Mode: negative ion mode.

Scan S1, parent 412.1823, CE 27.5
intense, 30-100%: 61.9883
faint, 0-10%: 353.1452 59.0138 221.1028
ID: Precursor ion composition C16H30NO11-; no structure assigned.
Peak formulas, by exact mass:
- 59.0138: C2H3O2-
- 353.1452: C14H25O10-

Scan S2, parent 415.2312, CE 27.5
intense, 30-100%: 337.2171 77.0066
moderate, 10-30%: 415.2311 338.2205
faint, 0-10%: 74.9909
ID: Composition C25H35O3S-; not identified further. (p = 0.92).
Peak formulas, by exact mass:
- 74.9909: C2H3OS-
- 77.0066: C2H5OS-
- 337.2171: C23H29O2-
- 415.2311: precursor

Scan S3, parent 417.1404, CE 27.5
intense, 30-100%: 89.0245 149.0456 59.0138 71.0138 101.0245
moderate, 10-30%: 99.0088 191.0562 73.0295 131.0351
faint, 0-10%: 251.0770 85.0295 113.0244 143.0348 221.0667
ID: Ion C18H25O11-, likely [M-H]- of C18H26O11; structure open. (p = 0.99).
Ranked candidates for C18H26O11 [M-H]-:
- OCC1(O)COC(OCC2OC(OCc3ccc(O)cc3)C(O)C(O)C2O)C1O (0.49)
- OCC1(O)COC(OCC2OC(OCc3ccccc3O)C(O)C(O)C2O)C1O (in silico) (0.03)
- other (0.48)
Peak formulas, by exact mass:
- 59.0138: C2H3O2-
- 71.0138: C3H3O2-
- 73.0295: C3H5O2-
- 85.0295: C4H5O2-
- 89.0245: C3H5O3-
- 99.0088: C4H3O3-
- 101.0245: C4H5O3-
- 113.0244: C5H5O3-
- 131.0351: C5H7O4-
- 143.0348: C6H7O4-
- 149.0456: C5H9O5-
- 191.0562: C7H11O6-
- 221.0667: C8H13O7-
- 251.0770: C9H15O8-

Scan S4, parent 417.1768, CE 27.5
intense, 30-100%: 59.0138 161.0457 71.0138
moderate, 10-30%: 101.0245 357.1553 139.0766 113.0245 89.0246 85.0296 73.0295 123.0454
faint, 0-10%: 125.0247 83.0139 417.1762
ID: Composition C19H29O10-; not identified further. (p = 1.00).
Peak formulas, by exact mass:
- 59.0138: C2H3O2-
- 71.0138: C3H3O2-
- 73.0295: C3H5O2-
- 83.0139: C4H3O2-
- 85.0296: C4H5O2-
- 89.0246: C3H5O3-
- 101.0245: C4H5O3-
- 113.0245: C5H5O3-
- 123.0454: C7H7O2-
- 125.0247: C6H5O3-
- 139.0766: C8H11O2-
- 161.0457: C6H9O5-
- 357.1553: C17H25O8-
- 417.1762: precursor

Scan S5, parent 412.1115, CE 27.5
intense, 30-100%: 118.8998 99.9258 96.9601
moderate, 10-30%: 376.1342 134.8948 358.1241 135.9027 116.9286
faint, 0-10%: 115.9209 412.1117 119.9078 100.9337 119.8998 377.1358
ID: Unknown.

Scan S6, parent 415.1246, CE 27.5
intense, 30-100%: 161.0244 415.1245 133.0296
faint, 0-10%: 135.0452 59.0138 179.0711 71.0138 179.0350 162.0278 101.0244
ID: Ion C18H23O11-, likely [M-H]- of C18H24O11; structure open. Class: Glycerolipids. (p = 0.99).
Ranked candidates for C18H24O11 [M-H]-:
- Regaloside K, O=C(C=Cc1ccc(O)c(O)c1)OCC(CO)OC1OC(CO)C(O)C(O)C1O (0.08)
- O=C(C=Cc1ccc(O)c(O)c1)OC(CO)COC1OC(CO)C(O)C(O)C1O (0.03)
- Regaloside C, O=C(C=Cc1ccc(O)c(O)c1)OCC(O)COC1OC(CO)C(O)C(O)C1O (0.03)
- other (0.86)
Peak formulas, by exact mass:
- 59.0138: C2H3O2-
- 71.0138: C3H3O2-
- 101.0244: C4H5O3-
- 133.0296: C8H5O2-
- 135.0452: C8H7O2-
- 161.0244: C9H5O3-
- 179.0350: C9H7O4-
- 179.0711: C10H11O3-
- 415.1245: precursor

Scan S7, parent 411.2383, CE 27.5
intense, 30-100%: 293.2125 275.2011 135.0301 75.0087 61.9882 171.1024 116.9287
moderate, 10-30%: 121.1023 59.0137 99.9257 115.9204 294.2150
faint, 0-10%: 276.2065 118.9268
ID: Composition C22H35O7-; not identified further. (p = 0.95).
Peak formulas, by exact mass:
- 59.0137: C2H3O2-
- 75.0087: C2H3O3-
- 121.1023: C9H13-
- 135.0301: C4H7O5-
- 171.1024: C9H15O3-
- 293.2125: C18H29O3-

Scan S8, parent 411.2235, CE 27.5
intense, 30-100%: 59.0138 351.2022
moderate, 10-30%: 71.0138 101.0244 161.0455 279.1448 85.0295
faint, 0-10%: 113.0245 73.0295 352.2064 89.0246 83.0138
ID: Composition C18H35O10-; not identified further. Class: Fatty Acyls. (p = 1.00).
Peak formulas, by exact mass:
- 59.0138: C2H3O2-
- 71.0138: C3H3O2-
- 73.0295: C3H5O2-
- 85.0295: C4H5O2-
- 89.0246: C3H5O3-
- 101.0244: C4H5O3-
- 113.0245: C5H5O3-
- 161.0455: C6H9O5-
- 279.1448: C12H23O7-
- 351.2022: C16H31O8-

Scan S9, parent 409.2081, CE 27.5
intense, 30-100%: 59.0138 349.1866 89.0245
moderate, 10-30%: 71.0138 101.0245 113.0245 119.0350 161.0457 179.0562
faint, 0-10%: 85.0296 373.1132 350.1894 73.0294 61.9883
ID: Composition C18H33O10-; not identified further. (p = 0.99).
Peak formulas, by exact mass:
- 59.0138: C2H3O2-
- 71.0138: C3H3O2-
- 73.0294: C3H5O2-
- 85.0296: C4H5O2-
- 89.0245: C3H5O3-
- 101.0245: C4H5O3-
- 113.0245: C5H5O3-
- 119.0350: C4H7O4-
- 161.0457: C6H9O5-
- 179.0562: C6H11O6-
- 349.1866: C16H29O8-

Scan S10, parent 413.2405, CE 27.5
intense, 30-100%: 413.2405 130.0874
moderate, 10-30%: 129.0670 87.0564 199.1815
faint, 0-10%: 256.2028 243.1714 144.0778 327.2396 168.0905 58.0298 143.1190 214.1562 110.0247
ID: Ion C19H33N4O6-, likely [M-H]- of C19H34N4O6; structure open. (p = 0.99).
Peak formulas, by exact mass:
- 58.0298: C2H4NO-
- 87.0564: C3H7N2O-
- 110.0247: C5H4NO2-
- 129.0670: C5H9N2O2-
- 130.0874: C6H12NO2-
- 143.1190: C7H15N2O-
- 144.0778: C5H10N3O2-
- 199.1815: C11H23N2O-
- 214.1562: C10H20N3O2-
- 243.1714: C12H23N2O3-
- 256.2028: C13H26N3O2-
- 413.2405: precursor

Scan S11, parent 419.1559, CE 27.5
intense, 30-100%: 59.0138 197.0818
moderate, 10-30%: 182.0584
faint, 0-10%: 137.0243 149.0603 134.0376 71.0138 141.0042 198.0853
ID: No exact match. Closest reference: 2-[(4-hydroxy-3,5-dimethoxyphenyl)methoxy]-6-(hydroxymethyl)oxane-3,4,5-triol, COc1cc(COC2OC(CO)C(O)C(O)C2O)cc(OC)c1O ([M+CH3COO]- 405.1402), shifted by +14.0157 (+CH2). So [M+CH3COO]- of C16H24O9. Likely change: one more CH2 (methylated form or homolog). The scaffold is a hypothesis. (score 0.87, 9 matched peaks).
Peak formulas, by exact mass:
- 59.0138: C2H3O2-
- 71.0138: C3H3O2-
- 182.0584: C9H10O4-•
- 197.0818: C10H13O4-

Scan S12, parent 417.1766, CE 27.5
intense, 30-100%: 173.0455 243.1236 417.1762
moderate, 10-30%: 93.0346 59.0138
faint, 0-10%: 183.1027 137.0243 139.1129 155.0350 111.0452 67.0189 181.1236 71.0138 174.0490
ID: Composition C19H29O10-; not identified further. (p = 0.93).
Peak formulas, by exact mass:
- 59.0138: C2H3O2-
- 67.0189: C4H3O-
- 71.0138: C3H3O2-
- 93.0346: C6H5O-
- 111.0452: C6H7O2-
- 137.0243: C7H5O3-
- 139.1129: C9H15O-
- 155.0350: C7H7O4-
- 173.0455: C7H9O5-
- 181.1236: C11H17O2-
- 183.1027: C10H15O3-
- 243.1236: C12H19O5-
- 417.1762: precursor

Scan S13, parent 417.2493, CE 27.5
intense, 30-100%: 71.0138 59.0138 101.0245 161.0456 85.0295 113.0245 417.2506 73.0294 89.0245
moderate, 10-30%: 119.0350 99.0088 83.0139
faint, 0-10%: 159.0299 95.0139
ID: Composition C21H37O8-; not identified further. Class: Prenol lipids. (p = 1.00).
Peak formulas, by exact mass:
- 59.0138: C2H3O2-
- 71.0138: C3H3O2-
- 73.0294: C3H5O2-
- 83.0139: C4H3O2-
- 85.0295: C4H5O2-
- 89.0245: C3H5O3-
- 95.0139: C5H3O2-
- 99.0088: C4H3O3-
- 101.0245: C4H5O3-
- 113.0245: C5H5O3-
- 119.0350: C4H7O4-
- 159.0299: C6H7O5-
- 161.0456: C6H9O5-
- 417.2506: precursor

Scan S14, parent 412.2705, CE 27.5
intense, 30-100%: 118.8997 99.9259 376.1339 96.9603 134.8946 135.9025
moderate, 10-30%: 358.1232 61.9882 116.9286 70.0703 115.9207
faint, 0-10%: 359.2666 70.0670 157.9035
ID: No annotation.

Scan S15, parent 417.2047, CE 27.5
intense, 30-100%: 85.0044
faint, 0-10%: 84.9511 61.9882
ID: No annotation.

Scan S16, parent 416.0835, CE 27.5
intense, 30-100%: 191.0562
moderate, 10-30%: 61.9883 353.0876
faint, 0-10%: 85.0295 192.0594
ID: Best ion formula, uncertain: C16H18NO12-. (p = 0.78).
Peak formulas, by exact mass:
- 85.0295: C4H5O2-
- 191.0562: C7H11O6-

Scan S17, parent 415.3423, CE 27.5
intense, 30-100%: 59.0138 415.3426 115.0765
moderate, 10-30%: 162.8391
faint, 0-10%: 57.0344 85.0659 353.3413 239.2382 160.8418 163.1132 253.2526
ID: Ion C24H47O5-, likely [M-H]- of C24H48O5; structure open. Class: Fatty Acyls. (p = 0.98).
Peak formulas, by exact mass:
- 57.0344: C3H5O-
- 59.0138: C2H3O2-
- 85.0659: C5H9O-
- 115.0765: C6H11O2-
- 239.2382: C16H31O-
- 415.3426: precursor

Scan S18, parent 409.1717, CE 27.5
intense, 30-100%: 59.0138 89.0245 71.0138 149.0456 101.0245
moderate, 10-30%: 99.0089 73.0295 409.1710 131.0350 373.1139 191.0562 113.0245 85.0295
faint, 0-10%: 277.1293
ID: Composition C17H29O11-; not identified further. (p = 1.00).
Peak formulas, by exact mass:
- 59.0138: C2H3O2-
- 71.0138: C3H3O2-
- 73.0295: C3H5O2-
- 85.0295: C4H5O2-
- 89.0245: C3H5O3-
- 99.0089: C4H3O3-
- 101.0245: C4H5O3-
- 113.0245: C5H5O3-
- 131.0350: C5H7O4-
- 149.0456: C5H9O5-
- 191.0562: C7H11O6-
- 277.1293: C12H21O7-
- 409.1710: precursor

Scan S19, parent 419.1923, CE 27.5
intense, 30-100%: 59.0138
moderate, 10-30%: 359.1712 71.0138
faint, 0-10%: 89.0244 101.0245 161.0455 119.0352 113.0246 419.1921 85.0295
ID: Composition C19H31O10-; not identified further. (p = 1.00).
Peak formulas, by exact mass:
- 59.0138: C2H3O2-
- 71.0138: C3H3O2-
- 89.0244: C3H5O3-
- 101.0245: C4H5O3-
- 113.0246: C5H5O3-
- 119.0352: C4H7O4-
- 161.0455: C6H9O5-
- 359.1712: C17H27O8-
- 419.1921: precursor

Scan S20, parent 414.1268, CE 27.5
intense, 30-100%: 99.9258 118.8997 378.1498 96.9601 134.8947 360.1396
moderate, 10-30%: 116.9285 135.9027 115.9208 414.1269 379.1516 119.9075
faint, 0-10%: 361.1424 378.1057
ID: Unassigned.

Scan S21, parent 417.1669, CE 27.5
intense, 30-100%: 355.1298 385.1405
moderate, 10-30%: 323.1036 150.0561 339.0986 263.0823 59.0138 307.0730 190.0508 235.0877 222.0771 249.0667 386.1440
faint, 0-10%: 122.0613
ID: Ion C21H25N2O7-, likely [M-H]- of C21H26N2O7; structure open. (p = 0.95).
Peak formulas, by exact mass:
- 59.0138: C2H3O2-
- 122.0613: C7H8NO-
- 150.0561: C8H8NO2-
- 190.0508: C10H8NO3-
- 222.0771: C11H12NO4-
- 235.0877: C15H11N2O-
- 323.1036: C18H15N2O4-
- 339.0986: C18H15N2O5-
- 355.1298: C19H19N2O5-
- 385.1405: C20H21N2O6-

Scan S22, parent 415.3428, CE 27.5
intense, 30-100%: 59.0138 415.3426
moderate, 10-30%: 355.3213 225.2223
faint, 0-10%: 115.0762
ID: Composition C24H47O5-; not identified further. Class: Fatty Acyls. (p = 1.00).
Peak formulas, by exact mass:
- 59.0138: C2H3O2-
- 115.0762: C6H11O2-
- 225.2223: C15H29O-
- 415.3426: precursor

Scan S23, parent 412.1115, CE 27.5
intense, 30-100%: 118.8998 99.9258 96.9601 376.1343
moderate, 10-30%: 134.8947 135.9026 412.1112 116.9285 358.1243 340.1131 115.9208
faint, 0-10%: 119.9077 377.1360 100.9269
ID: Not annotated.

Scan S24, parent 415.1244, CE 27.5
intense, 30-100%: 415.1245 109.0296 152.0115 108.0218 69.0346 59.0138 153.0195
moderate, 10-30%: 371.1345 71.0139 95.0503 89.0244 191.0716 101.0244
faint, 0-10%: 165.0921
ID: Ion C18H23O11-, likely [M-H]- of C18H24O11; structure open. (p = 0.95).
Peak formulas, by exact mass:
- 59.0138: C2H3O2-
- 69.0346: C4H5O-
- 71.0139: C3H3O2-
- 89.0244: C3H5O3-
- 95.0503: C6H7O-
- 101.0244: C4H5O3-
- 108.0218: C6H4O2-•
- 109.0296: C6H5O2-
- 152.0115: C7H4O4-•
- 153.0195: C7H5O4-
- 165.0921: C10H13O2-
- 191.0716: C11H11O3-
- 371.1345: C17H23O9-
- 415.1245: precursor

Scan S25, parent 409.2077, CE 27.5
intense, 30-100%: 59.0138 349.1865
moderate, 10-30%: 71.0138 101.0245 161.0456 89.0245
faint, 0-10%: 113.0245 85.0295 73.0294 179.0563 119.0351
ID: Composition C18H33O10-; not identified further. (p = 0.99).
Peak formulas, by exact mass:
- 59.0138: C2H3O2-
- 71.0138: C3H3O2-
- 73.0294: C3H5O2-
- 85.0295: C4H5O2-
- 89.0245: C3H5O3-
- 101.0245: C4H5O3-
- 113.0245: C5H5O3-
- 119.0351: C4H7O4-
- 161.0456: C6H9O5-
- 179.0563: C6H11O6-
- 349.1865: C16H29O8-

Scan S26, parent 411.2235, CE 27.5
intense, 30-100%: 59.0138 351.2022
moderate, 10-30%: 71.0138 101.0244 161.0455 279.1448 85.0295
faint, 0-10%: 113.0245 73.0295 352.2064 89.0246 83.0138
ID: Composition C18H35O10-; not identified further. Class: Fatty Acyls. (p = 1.00).
Peak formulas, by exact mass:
- 59.0138: C2H3O2-
- 71.0138: C3H3O2-
- 73.0295: C3H5O2-
- 85.0295: C4H5O2-
- 89.0246: C3H5O3-
- 101.0244: C4H5O3-
- 113.0245: C5H5O3-
- 161.0455: C6H9O5-
- 279.1448: C12H23O7-
- 351.2022: C16H31O8-

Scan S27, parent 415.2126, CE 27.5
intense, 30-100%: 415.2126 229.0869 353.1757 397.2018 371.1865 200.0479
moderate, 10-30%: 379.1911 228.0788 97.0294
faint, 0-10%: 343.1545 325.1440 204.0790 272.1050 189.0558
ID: Ion C24H31O6-, likely [M-H]- of C24H32O6; structure open. (p = 1.00).
Peak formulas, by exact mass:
- 97.0294: C5H5O2-
- 189.0558: C11H9O3-
- 200.0479: C12H8O3-•
- 204.0790: C12H12O3-•
- 228.0788: C14H12O3-•
- 229.0869: C14H13O3-
- 272.1050: C16H16O4-•
- 353.1757: C22H25O4-
- 371.1865: C22H27O5-
- 379.1911: C24H27O4-
- 397.2018: C24H29O5-
- 415.2126: precursor

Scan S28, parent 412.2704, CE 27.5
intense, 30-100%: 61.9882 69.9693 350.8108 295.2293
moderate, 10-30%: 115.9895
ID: Composition C22H38NO6-; not identified further. (p = 0.95).
Peak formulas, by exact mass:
- 295.2293: C18H31O3-

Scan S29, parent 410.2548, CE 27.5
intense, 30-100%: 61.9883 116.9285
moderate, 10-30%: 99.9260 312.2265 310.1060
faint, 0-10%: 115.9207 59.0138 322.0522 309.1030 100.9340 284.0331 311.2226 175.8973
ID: No annotation.

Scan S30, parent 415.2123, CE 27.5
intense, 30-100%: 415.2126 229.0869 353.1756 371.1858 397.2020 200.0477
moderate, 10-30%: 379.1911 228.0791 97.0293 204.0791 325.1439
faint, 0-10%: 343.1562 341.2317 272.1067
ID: Ion C24H31O6-, likely [M-H]- of C24H32O6; structure open. (p = 1.00).
Peak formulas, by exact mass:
- 97.0293: C5H5O2-
- 200.0477: C12H8O3-•
- 204.0791: C12H12O3-•
- 228.0791: C14H12O3-•
- 229.0869: C14H13O3-
- 272.1067: C16H16O4-•
- 343.1562: C20H23O5-
- 353.1756: C22H25O4-
- 379.1911: C24H27O4-
- 397.2020: C24H29O5-
- 415.2126: precursor

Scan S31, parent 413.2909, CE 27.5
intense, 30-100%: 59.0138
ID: Ion C23H41O6-, likely [M-H]- of C23H42O6; structure open. (p = 0.92).
Peak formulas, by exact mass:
- 59.0138: C2H3O2-

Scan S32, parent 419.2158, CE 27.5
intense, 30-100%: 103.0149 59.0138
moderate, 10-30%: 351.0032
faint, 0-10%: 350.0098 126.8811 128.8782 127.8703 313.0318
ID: Unassigned.

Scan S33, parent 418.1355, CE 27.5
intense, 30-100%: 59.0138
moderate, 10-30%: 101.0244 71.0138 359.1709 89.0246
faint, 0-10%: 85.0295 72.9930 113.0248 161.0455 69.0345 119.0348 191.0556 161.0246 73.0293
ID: Best ion formula, uncertain: C17H24NO11-. (p = 0.79).
Peak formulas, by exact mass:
- 59.0138: C2H3O2-
- 69.0345: C4H5O-
- 71.0138: C3H3O2-
- 72.9930: C2HO3-
- 85.0295: C4H5O2-
- 89.0246: C3H5O3-
- 101.0244: C4H5O3-
- 113.0248: C5H5O3-
- 119.0348: C4H7O4-
- 161.0246: C9H5O3-
- 161.0455: C6H9O5-
- 191.0556: C7H11O6-
